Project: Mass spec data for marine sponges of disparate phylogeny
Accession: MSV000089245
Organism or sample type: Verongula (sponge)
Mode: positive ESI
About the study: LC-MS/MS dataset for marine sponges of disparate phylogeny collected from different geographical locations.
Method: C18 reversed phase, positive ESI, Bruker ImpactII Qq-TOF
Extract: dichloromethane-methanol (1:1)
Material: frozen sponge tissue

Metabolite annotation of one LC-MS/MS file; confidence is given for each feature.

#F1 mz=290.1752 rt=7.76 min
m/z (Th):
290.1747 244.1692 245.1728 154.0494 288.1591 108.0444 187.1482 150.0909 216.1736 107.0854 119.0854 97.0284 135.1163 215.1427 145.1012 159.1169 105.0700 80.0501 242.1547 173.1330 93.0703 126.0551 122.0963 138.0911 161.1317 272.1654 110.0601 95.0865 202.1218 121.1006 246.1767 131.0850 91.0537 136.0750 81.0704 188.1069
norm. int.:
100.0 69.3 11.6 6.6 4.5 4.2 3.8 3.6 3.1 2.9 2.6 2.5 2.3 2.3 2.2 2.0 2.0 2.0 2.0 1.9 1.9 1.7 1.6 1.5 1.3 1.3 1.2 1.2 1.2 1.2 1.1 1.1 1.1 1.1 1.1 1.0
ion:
[C17H24NO3+ (precursor)] [C16H22NO+ (CH2O2 lost)] - [C7H8NO3+] - [C6H6NO+] [C14H19+] [C9H12NO+] - [C8H11+] - - - - - - - - - - - - - - - - - - - - - - - - - -
Result: Composition C17H24NO3+; not identified further.

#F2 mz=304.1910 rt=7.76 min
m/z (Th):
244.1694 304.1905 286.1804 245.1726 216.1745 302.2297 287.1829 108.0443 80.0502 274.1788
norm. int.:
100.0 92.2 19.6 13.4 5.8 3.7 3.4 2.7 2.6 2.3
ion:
[C16H22NO+ (C2H4O2 lost)] [C18H26NO3+ (precursor)] [C18H24NO2+ (H2O lost)] - [C15H22N+ (C3H4O3 lost)] - - - - -
Result: Composition C18H26NO3+; not identified further.

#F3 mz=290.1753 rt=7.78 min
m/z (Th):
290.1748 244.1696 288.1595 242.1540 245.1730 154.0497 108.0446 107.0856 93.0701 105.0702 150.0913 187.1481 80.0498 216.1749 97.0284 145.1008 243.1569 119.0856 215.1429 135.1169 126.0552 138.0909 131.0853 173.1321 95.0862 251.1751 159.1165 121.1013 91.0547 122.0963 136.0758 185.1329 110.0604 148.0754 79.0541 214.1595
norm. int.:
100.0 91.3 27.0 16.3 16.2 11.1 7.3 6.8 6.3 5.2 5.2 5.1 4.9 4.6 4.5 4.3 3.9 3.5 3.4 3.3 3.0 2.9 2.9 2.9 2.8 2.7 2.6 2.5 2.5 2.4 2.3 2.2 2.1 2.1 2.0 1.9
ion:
[C17H24NO3+ (precursor)] [C16H22NO+ (CH2O2 lost)] - [C16H20NO+ (CH4O2 lost)] - [C7H8NO3+] [C6H6NO+] [C8H11+] [C7H9+] [C8H9+] [C9H12NO+] [C14H19+] [C5H6N+] [C15H22N+ (C2H2O3 lost)] [C5H5O2+] [C11H13+] - - - - - - - - - - - - - - - - - - - -
Result: Composition C17H24NO3+; not identified further.
